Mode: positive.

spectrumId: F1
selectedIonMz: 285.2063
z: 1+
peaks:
  - [285.2064, 1000, "precursor"]
  - [69.0703, 974, "C5H9+"]
  - [135.1170, 557, "C10H15+"]
  - [217.1438, 359, "C11H21O4+ (loss of C5H8)"]
  - [153.1276, 345, "C10H17O+"]
  - [199.1331, 157, "C11H19O3+ (loss of C5H10O)"]
  - [107.0857, 126, "C8H11+"]
  - [97.0650, 122, "C6H9O+"]
  - [93.0700, 113, "C7H9+"]
  - [81.0702, 101, "C6H9+"]
  - [249.1853, 101, "C16H25O2+ (loss of 2 H2O)"]
  - [95.0856, 88, "C7H11+"]
  - [267.1960, 84, "C16H27O3+ (loss of H2O)"]
  - [67.0547, 65, "C5H7+"]
  - [163.1120, 57]
  - [136.1203, 53]
  - [83.0857, 53, "C6H11+"]
  - [70.0736, 50]
  - [121.1014, 50, "C9H13+"]
  - [79.0545, 48, "C6H7+"]
  - [145.1012, 48, "C11H13+"]
  - [218.1470, 47]
Result: The ion is C16H29O4+. RT 4.3 min.

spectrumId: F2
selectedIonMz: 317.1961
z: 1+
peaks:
  - [129.0912, 1000, "C7H13O2+"]
  - [69.0703, 327, "C5H9+"]
  - [299.1856, 255, "C16H27O5+ (loss of H2O)"]
  - [257.1752, 236, "C14H25O4+ (loss of C2H4O2)"]
  - [189.1123, 231, "C9H17O4+"]
  - [171.1017, 199, "C9H15O3+"]
  - [125.0963, 162, "C8H13O+"]
  - [97.1013, 139, "C7H13+"]
  - [130.0947, 74]
  - [149.0598, 58, "C9H9O2+"]
  - [113.0598, 56, "C6H9O2+"]
  - [83.0857, 54, "C6H11+"]
  - [107.0856, 52, "C8H11+"]
  - [111.1169, 52, "C8H15+"]
  - [150.0633, 49]
  - [258.1786, 44]
  - [67.0546, 41, "C5H7+"]
  - [129.1275, 40, "C8H17O+"]
  - [81.0702, 38]
  - [55.0548, 38]
  - [109.1013, 36]
  - [93.0699, 34]
Result: C16H29O6+; most likely C16H28O6 as [M+H]+. No structure assigned. Class: Fatty Acyls. RT 4.4 min.
Possible structures for C16H28O6 [M+H]+ (probability): CC(=O)OCC(C)(C)COC(=O)CCCCCCCC(=O)O (in silico) (0.21); not listed (0.79)

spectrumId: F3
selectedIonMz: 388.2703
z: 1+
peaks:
  - [85.0286, 1000, "C4H5O2+"]
  - [241.1801, 457, "C14H25O3+"]
  - [257.1745, 307, "C14H25O4+"]
  - [109.1014, 258, "C8H13+"]
  - [60.0813, 152, "C3H10N+"]
  - [69.0703, 151, "C5H9+"]
  - [90.9768, 121]
  - [201.1121, 108, "C10H17O4+"]
  - [95.0857, 107, "C7H11+"]
  - [89.0600, 93, "C4H9O2+"]
  - [125.0962, 92, "C8H13O+"]
  - [229.1436, 87, "C12H21O4+"]
  - [155.1069, 86, "C9H15O2+"]
  - [133.0858, 84, "C6H13O3+"]
  - [380.7074, 78]
  - [195.9363, 73]
  - [377.3023, 72]
  - [151.0468, 71]
  - [165.0908, 70, "C10H13O2+"]
  - [239.1651, 70, "C14H23O3+"]
  - [137.0963, 69, "C9H13O+"]
  - [86.0321, 68]
Result: [M+H]+ of CAR 13:1;O2, C20H37NO6 (rule-based lipid annotation). The places of the oxygens and of any double bond are not determined. RT 4.3 min.

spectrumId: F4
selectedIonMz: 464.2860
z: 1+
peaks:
  - [257.1749, 1000, "C14H25O4+"]
  - [429.2486, 912, "C22H37O8+ (loss of H2O + NH3)"]
  - [229.1437, 558, "C12H21O4+"]
  - [315.2169, 544, "C17H31O5+"]
  - [69.0703, 526, "C5H9+"]
  - [189.1123, 525, "C9H17O4+"]
  - [125.0962, 507, "C8H13O+"]
  - [115.0391, 436, "C5H7O3+"]
  - [171.1018, 332, "C9H15O3+"]
  - [201.1121, 323, "C10H17O4+"]
  - [87.0442, 295, "C4H7O2+"]
  - [430.2519, 294]
  - [97.1013, 266, "C7H13+"]
  - [258.1785, 194]
  - [89.0598, 123, "C4H9O2+"]
  - [297.2066, 118, "C17H29O4+"]
  - [211.1331, 109, "C12H19O3+"]
  - [59.0496, 107, "C3H7O+"]
  - [173.0811, 100, "C8H13O4+"]
  - [221.1537, 93, "C14H21O2+"]
  - [239.1648, 86, "C14H23O3+"]
  - [107.0856, 82, "C8H11+"]
Result: C22H42NO9+; most likely C22H38O9 as [M+NH4]+. No structure assigned. RT 4.3 min.

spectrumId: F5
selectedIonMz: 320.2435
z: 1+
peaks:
  - [285.2064, 1000, "C16H29O4+ (loss of H2O + NH3)"]
  - [217.1438, 366, "C11H21O4+"]
  - [135.1170, 232, "C10H15+"]
  - [69.0703, 200, "C5H9+"]
  - [286.2096, 200]
  - [153.1276, 179, "C10H17O+"]
  - [199.1330, 147]
  - [97.0648, 46, "C6H9O+"]
  - [281.2206, 44]
  - [81.0701, 43, "C6H9+"]
  - [107.0857, 39]
  - [218.1470, 38]
  - [199.1694, 37]
  - [267.1961, 33]
  - [136.1203, 32]
  - [163.1120, 32]
  - [95.0856, 32]
Result: C16H34NO5+; most likely C16H30O5 as [M+NH4]+. No structure assigned. RT 4.3 min.

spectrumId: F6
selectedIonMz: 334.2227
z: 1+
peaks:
  - [129.0911, 1000, "C7H13O2+"]
  - [299.1856, 411, "C16H27O5+ (loss of H2O + NH3)"]
  - [257.1750, 285, "C14H25O4+ (loss of C2H7NO2)"]
  - [69.0703, 218, "C5H9+"]
  - [189.1123, 101, "C9H17O4+"]
  - [171.1017, 88, "C9H15O3+"]
  - [125.0963, 82, "C8H13O+"]
  - [130.0945, 74]
  - [300.1892, 67]
  - [97.1013, 48, "C7H13+"]
  - [258.1784, 45]
Result: C16H32NO6+; most likely C16H28O6 as [M+NH4]+. No structure assigned. Class: Fatty Acyls. RT 4.4 min.
Possible structures for C16H28O6 [M+NH4]+ (probability): CC(=O)OCC(C)(C)COC(=O)CCCCCCCC(=O)O (in silico) (0.20); not listed (0.80)

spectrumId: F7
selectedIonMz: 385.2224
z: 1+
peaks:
  - [257.1750, 1000, "C14H25O4+"]
  - [125.0963, 347, "C8H13O+"]
  - [69.0703, 310, "C5H9+"]
  - [189.1123, 268, "C9H17O4+"]
  - [97.1013, 246, "C7H13+"]
  - [171.1019, 177, "C9H15O3+"]
  - [258.1785, 146]
  - [111.0441, 94, "C6H7O2+"]
  - [215.1282, 94, "C11H19O4+"]
  - [385.2216, 81, "precursor"]
  - [107.0856, 71, "C8H11+"]
  - [55.0547, 66, "C4H7+"]
  - [101.0599, 65, "C5H9O2+"]
  - [83.0858, 64, "C6H11+"]
  - [90.9767, 53]
  - [135.0806, 48, "C9H11O+"]
  - [221.1540, 45, "C14H21O2+"]
  - [129.0547, 41, "C6H9O3+"]
  - [81.0701, 37]
  - [143.1070, 37]
  - [67.0546, 36]
  - [239.1644, 33]
Result: The ion is C20H33O7+. Another ion of the same compound would help confirm this. RT 4.2 min.

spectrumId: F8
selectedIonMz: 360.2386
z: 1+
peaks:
  - [137.0963, 1000, "C9H13O+"]
  - [163.0755, 517, "C10H11O2+"]
  - [155.1068, 460, "C9H15O2+"]
  - [119.0857, 306, "C9H11+"]
  - [95.0856, 229, "C7H11+"]
  - [105.0337, 178, "C7H5O+"]
  - [109.1013, 125, "C8H13+"]
  - [189.1122, 97, "C9H17O4+"]
  - [138.0996, 97]
  - [187.0968, 82, "C9H15O4+"]
  - [93.0700, 77, "C7H9+"]
  - [343.2118, 67, "C18H31O6+ (loss of NH3)"]
  - [123.0806, 66, "C8H11O+"]
  - [164.0790, 55]
  - [141.0912, 51, "C8H13O2+"]
  - [171.1017, 48, "C9H15O3+"]
  - [156.1103, 45]
  - [91.0543, 37]
  - [125.0961, 35]
  - [69.0339, 32]
  - [99.0442, 32]
  - [169.0862, 32]
Result: The ion is C18H34NO6+. RT 4.3 min.

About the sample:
Source: Mus musculus
Instrument: Q Exactive
Method: C18 positive mode DDA Q Exactive
Material: serum
Title: Maternal Infant Mouse Antibiotics
Accession: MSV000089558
